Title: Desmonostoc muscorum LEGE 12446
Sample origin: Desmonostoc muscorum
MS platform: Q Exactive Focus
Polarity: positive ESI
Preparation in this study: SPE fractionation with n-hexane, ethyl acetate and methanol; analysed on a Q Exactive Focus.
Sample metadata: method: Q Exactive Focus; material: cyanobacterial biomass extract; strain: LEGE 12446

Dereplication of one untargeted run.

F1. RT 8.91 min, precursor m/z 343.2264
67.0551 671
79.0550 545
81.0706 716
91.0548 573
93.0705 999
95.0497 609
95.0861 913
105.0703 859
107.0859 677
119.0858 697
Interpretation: Assigned ions: 105.0703 C8H9+, 95.0861 C7H11+, 93.0705 C7H9+, 81.0706 C6H9+. Composition C22H31O3+; not identified further. (p = 1.00)

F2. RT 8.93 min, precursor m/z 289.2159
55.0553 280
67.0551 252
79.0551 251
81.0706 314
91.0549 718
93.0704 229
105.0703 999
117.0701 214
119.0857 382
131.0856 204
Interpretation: Composition C19H29O2+; not identified further. (p = 1.00)

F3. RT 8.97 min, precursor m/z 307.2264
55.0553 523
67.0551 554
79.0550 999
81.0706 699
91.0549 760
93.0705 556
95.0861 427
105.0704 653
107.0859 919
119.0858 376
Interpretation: Assigned ions: 107.0859 C8H11+, 91.0549 C7H7+, 79.0550 C6H7+. Composition C19H31O3+; not identified further. (p = 1.00)

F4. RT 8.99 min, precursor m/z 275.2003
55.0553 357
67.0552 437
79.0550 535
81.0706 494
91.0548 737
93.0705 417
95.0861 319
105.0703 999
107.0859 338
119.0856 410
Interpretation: Main product ions: 105.0703 C8H9+, 91.0548 C7H7+, 81.0706 C6H9+, 79.0550 C6H7+. Composition C18H27O2+; not identified further. (p = 1.00)

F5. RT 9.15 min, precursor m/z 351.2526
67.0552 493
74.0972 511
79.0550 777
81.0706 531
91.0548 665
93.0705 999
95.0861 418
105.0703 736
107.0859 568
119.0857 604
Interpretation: Main product ions: 93.0705 C7H9+, 79.0550 C6H7+. C21H35O4+; most likely C21H34O4 as [M+H]+. No structure assigned. (p = 0.93).
Possible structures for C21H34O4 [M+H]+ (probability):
  Tetrahydrocorticosterone, CC12CC(O)C3C(CCC4CC(O)CCC43C)C1CCC2C(=O)CO, p=0.12
  not listed, p=0.88

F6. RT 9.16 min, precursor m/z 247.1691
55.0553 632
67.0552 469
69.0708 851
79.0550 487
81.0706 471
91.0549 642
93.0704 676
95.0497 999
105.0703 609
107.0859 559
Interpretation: Main product ions: 95.0497 C6H7O+, 93.0704 C7H9+, 69.0708 C5H9+. Composition C16H23O2+; not identified further. (p = 1.00)

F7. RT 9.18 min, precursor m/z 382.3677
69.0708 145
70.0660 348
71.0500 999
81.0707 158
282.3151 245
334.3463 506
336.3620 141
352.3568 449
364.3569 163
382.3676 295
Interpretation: Fragments: 71.0500 C4H7O+, 70.0660 C4H8N+. Composition C24H48NO2+; not identified further. (p = 0.95)

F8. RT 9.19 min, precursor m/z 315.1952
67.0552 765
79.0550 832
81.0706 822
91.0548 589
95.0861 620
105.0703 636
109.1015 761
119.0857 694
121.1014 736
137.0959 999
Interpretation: Main product ions: 137.0959 C9H13O+, 79.0550 C6H7+. Composition C20H27O3+; not identified further. (p = 1.00)

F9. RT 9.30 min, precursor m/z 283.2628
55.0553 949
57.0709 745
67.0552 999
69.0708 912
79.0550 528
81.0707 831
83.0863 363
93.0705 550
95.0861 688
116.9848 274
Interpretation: Fragment formulas: 95.0861 C7H11+, 81.0707 C6H9+, 69.0708 C5H9+, 67.0552 C5H7+, 57.0709 C4H9+, 55.0553 C4H7+. Composition C18H35O2+; not identified further. (p = 1.00)

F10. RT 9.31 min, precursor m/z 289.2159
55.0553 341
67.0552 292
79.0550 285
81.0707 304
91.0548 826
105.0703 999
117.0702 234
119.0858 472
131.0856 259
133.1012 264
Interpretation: Peaks explained: 105.0703 C8H9+, 91.0548 C7H7+. Composition C19H29O2+; not identified further. (p = 1.00)

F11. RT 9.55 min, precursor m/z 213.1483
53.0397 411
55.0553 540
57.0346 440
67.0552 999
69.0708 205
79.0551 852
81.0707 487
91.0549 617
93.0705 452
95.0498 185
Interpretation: Fragment formulas: 91.0549 C7H7+, 79.0551 C6H7+, 67.0552 C5H7+, 55.0553 C4H7+. Composition C12H21O3+; not identified further. (p = 1.00)

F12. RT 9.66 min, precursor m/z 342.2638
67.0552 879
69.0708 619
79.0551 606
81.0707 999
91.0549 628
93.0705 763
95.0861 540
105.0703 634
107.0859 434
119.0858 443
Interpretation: Main product ions: 105.0703 C8H9+, 93.0705 C7H9+, 81.0707 C6H9+, 67.0552 C5H7+. C19H36NO4+; most likely C19H32O4 as [M+NH4]+. No structure assigned. (p = 0.96)
